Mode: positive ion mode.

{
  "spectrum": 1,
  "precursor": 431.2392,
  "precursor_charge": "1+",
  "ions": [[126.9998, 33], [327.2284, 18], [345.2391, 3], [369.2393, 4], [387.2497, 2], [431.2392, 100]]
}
Ion C23H36NaO6+, likely [M+Na]+ of C23H36O6; structure open. Observed at 470 s.
Fragment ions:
  431.2392 C23H36NaO6+ precursor
  387.2497 C22H36NaO4+ (loss of CO2)
  369.2393 C22H34NaO3+ (loss of CH2O3)
  345.2391 C20H34NaO3+ (loss of C3H2O3)
  327.2284 C20H32NaO2+
  126.9998 C3H4NaO4+
Chance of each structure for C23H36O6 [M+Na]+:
  CC1CCC2(C)C(COC(=O)CC(=O)O)=CCCC2C1(C)CCC1COC(O)C1 (10%)
  CC(=CCOC(=O)CC(=O)O)CCC1C(C)=CCC2C(C)(C)C(O)C(O)CC12C (in silico) (3%)
  not listed (87%)

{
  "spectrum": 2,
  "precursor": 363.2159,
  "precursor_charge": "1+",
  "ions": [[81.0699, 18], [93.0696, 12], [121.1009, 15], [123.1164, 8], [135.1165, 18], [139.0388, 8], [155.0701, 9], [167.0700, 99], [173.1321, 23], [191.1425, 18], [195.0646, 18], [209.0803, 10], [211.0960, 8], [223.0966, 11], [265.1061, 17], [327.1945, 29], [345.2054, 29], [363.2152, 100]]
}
Ion formula C21H31O5+; adduct and structure open. Observed at 454 s.
Fragment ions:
  363.2152 C21H31O5+ precursor
  345.2054 C21H29O4+ (loss of H2O)
  327.1945 C21H27O3+ (loss of 2 H2O)
  265.1061 C14H17O5+ (loss of C7H14)
  223.0966 C12H15O4+
  211.0960 C11H15O4+
  209.0803 C11H13O4+
  195.0646 C10H11O4+
  191.1425 C13H19O+
  173.1321 C13H17+
  167.0700 C9H11O3+
  155.0701 C8H11O3+
  139.0388 C7H7O3+
  135.1165 C10H15+
  123.1164 C9H15+
  121.1009 C9H13+
  93.0696 C7H9+
  81.0699 C6H9+

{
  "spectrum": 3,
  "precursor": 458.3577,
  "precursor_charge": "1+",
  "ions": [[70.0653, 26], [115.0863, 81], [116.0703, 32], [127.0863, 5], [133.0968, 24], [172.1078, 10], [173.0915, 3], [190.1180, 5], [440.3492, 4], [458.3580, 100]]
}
Ion C24H48N3O5+, likely [M+H]+ of C24H47N3O5; structure open. Observed at 506 s.
Fragment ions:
  458.3580 C24H48N3O5+ precursor
  190.1180 C7H16N3O3+
  172.1078 C7H14N3O2+
  133.0968 C5H13N2O2+
  127.0863 C6H11N2O+
  116.0703 C5H10NO2+
  115.0863 C5H11N2O+
  70.0653 C4H8N+
Chance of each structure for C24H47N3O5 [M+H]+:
  CCCCCCCCCCCCCCC(O)CC(=O)NCC(=O)NC(CCCN)C(=O)O (in silico) (22%)
  not listed (78%)

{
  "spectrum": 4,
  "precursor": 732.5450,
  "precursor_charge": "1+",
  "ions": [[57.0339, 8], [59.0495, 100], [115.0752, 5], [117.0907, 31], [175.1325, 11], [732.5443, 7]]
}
PPG (12), CC(O)COC(C)COC(C)COC(C)COC(C)COC(C)COC(C)COC(C)COC(C)COC(C)COC(C)COC(C)CO; C36H74O13, [M+NH4]+. No standard was run. Observed at 503 s.
Fragment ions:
  732.5443 C36H78NO13+ precursor
  175.1325 C9H19O3+
  117.0907 C6H13O2+
  115.0752 C6H11O2+
  59.0495 C3H7O+
  57.0339 C3H5O+
Chance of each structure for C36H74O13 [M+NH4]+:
  PPG (12), CC(O)COC(C)COC(C)COC(C)COC(C)COC(C)COC(C)COC(C)COC(C)COC(C)COC(C)COC(C)CO (95%)
  not listed (5%)

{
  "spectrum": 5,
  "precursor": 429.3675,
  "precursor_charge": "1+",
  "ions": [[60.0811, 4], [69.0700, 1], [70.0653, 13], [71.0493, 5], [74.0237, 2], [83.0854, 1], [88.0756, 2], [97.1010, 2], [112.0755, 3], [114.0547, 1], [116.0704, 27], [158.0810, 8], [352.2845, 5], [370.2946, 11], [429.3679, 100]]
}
Tentative composition C24H49N2O4+. Class: Carboxylic acids and derivatives. Observed at 500 s.
Fragment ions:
  429.3679 C24H49N2O4+ precursor
  370.2946 C21H40NO4+ (loss of C3H9N)
  352.2845 C21H38NO3+ (loss of C3H11NO)
  158.0810 C7H12NO3+
  116.0704 C5H10NO2+
  112.0755 C6H10NO+
  97.1010 C7H13+
  88.0756 C4H10NO+
  83.0854 C6H11+
  74.0237 C2H4NO2+
  71.0493 C4H7O+
  70.0653 C4H8N+
  69.0700 C5H9+
  60.0811 C3H10N+

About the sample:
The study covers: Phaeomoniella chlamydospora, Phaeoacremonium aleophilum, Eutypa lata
Mass spectrometer: Q Exactive
Material: fungal culture extract
Title: Fungal Siderophores
MassIVE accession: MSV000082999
